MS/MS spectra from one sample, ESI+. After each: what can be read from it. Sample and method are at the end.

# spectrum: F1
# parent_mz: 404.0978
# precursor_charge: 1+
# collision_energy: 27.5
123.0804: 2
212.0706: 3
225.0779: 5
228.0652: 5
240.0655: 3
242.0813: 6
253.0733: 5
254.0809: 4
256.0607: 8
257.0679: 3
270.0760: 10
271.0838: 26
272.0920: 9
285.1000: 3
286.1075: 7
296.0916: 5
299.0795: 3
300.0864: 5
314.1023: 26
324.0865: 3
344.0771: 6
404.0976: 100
Best ion formula, uncertain: C19H18NO9+.
Peak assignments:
- 123.0804: C8H11O+
- 212.0706: C13H10NO2+ (C6H8O7 lost)
- 225.0779: C14H11NO2+•
- 228.0652: C13H10NO3+ (C6H8O6 lost)
- 240.0655: C14H10NO3+ (C5H8O6 lost)
- 242.0813: C14H12NO3+ (C5H6O6 lost)
- 253.0733: C15H11NO3+•
- 254.0809: C15H12NO3+ (C4H6O6 lost)
- 256.0607: C14H10NO4+ (C5H8O5 lost)
- 257.0679: C14H11NO4+•
- 270.0760: C15H12NO4+ (C4H6O5 lost)
- 271.0838: C15H13NO4+•
- 272.0920: C15H14NO4+ (C4H4O5 lost)
- 286.1075: C16H16NO4+ (C3H2O5 lost)
- 296.0916: C17H14NO4+ (C2H4O5 lost)
- 299.0795: C16H13NO5+•
- 300.0864: C16H14NO5+ (C3H4O4 lost)
- 314.1023: C17H16NO5+ (C2H2O4 lost)
- 324.0865: C18H14NO5+ (CH4O4 lost)
- 344.0771: C17H14NO7+ (C2H4O2 lost)
- 404.0976: C19H18NO9+ (precursor)

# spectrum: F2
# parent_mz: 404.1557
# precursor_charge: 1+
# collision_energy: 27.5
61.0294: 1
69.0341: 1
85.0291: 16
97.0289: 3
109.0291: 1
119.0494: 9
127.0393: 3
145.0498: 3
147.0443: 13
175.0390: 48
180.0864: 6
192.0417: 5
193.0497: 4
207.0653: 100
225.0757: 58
The ion is C17H26NO10+. Class: Organooxygen compounds.
Peak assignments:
- 85.0291: C4H5O2+
- 119.0494: C8H7O+
- 147.0443: C9H7O2+
- 175.0390: C10H7O3+
- 180.0864: C6H14NO5+
- 207.0653: C11H11O4+ (C6H15NO6 lost)
- 225.0757: C11H13O5+ (C6H13NO5 lost)

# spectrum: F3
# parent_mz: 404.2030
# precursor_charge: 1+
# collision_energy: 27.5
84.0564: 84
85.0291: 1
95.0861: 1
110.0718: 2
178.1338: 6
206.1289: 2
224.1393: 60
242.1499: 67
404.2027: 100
Likely formula C17H29N3O8 ([M+H]+, ion C17H30N3O8+).
Peak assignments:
- 84.0564: C3H6N3+
- 178.1338: C10H16N3+
- 224.1393: C11H18N3O2+ (C6H12O6 lost)
- 242.1499: C11H20N3O3+ (C6H10O5 lost)
- 404.2027: C17H30N3O8+ (precursor)

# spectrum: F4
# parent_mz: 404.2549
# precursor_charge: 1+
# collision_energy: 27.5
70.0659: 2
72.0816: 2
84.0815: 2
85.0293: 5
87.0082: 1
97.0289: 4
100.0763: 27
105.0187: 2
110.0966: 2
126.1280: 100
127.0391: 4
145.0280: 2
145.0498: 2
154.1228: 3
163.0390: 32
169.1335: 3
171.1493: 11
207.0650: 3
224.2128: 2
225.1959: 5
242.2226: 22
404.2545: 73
The ion is C22H34N3O4+.
Peak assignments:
- 85.0293: C4H5O2+
- 100.0763: C5H10NO+
- 126.1280: C8H16N+
- 163.0390: C9H7O3+
- 171.1493: C9H19N2O+
- 225.1959: C13H25N2O+ (C9H9NO3 lost)
- 242.2226: C13H28N3O+ (C9H6O3 lost)
- 404.2545: C22H34N3O4+ (precursor)

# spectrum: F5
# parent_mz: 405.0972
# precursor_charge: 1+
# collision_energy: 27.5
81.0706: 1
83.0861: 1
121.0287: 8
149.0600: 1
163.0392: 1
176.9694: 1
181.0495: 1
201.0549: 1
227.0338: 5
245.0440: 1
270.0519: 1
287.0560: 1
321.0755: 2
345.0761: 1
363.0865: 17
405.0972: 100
Likely formula C23H16O7 ([M+H]+, ion C23H17O7+).
Peak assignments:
- 121.0287: C7H5O2+
- 149.0600: C9H9O2+
- 163.0392: C9H7O3+
- 181.0495: C9H9O4+
- 201.0549: C12H9O3+
- 227.0338: C13H7O4+ (C10H10O3 lost)
- 245.0440: C13H9O5+ (C10H8O2 lost)
- 287.0560: C15H11O6+ (C8H6O lost)
- 321.0755: C19H13O5+ (C4H4O2 lost)
- 345.0761: C21H13O5+ (C2H4O2 lost)
- 363.0865: C21H15O6+ (C2H2O lost)
- 405.0972: C23H17O7+ (precursor)

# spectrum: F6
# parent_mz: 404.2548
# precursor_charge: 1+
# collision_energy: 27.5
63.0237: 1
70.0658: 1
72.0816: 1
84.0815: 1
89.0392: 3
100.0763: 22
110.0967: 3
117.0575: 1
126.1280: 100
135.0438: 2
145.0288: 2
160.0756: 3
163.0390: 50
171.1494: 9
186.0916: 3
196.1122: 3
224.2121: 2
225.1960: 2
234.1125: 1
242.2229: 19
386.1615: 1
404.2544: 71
The ion is C22H34N3O4+.
Peak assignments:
- 100.0763: C5H10NO+
- 126.1280: C8H16N+
- 163.0390: C9H7O3+
- 171.1494: C9H19N2O+
- 242.2229: C13H28N3O+ (C9H6O3 lost)
- 404.2544: C22H34N3O4+ (precursor)

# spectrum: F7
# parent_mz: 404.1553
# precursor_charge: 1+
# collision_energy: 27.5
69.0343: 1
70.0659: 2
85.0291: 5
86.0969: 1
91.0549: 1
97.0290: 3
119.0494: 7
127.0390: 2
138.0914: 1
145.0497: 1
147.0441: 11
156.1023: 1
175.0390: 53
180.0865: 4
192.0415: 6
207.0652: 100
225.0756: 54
Level 3: related to the [M+NH4]+ ion of a known compound, COC(=O)C1=COC(OC2OC(CO)C(O)C(O)C2O)C2C(C)CC(=O)C12O, with -H2O (-18.0106 Da). Ion formula C17H26NO10+. Treat the relationship as a lead only.
Peak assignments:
- 69.0343: C4H5O+
- 85.0291: C4H5O2+
- 91.0549: C7H7+
- 97.0290: C5H5O2+
- 119.0494: C8H7O+
- 127.0390: C6H7O3+
- 145.0497: C6H9O4+
- 147.0441: C9H7O2+
- 175.0390: C10H7O3+
- 207.0652: C11H11O4+ (C6H15NO6 lost)
- 225.0756: C11H13O5+ (C6H13NO5 lost)

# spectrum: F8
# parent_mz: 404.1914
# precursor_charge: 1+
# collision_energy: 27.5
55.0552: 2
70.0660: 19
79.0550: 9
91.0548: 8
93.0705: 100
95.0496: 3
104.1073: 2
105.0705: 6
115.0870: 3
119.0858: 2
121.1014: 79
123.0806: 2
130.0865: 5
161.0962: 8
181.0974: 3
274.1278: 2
The ion is C18H30NO9+.
Peak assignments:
- 79.0550: C6H7+
- 91.0548: C7H7+
- 93.0705: C7H9+
- 105.0705: C8H9+
- 121.1014: C9H13+
- 161.0962: C11H13O+

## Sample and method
Species named by the depositors: Selaginella moellendorffii
Acquired on: Q Exactive
Data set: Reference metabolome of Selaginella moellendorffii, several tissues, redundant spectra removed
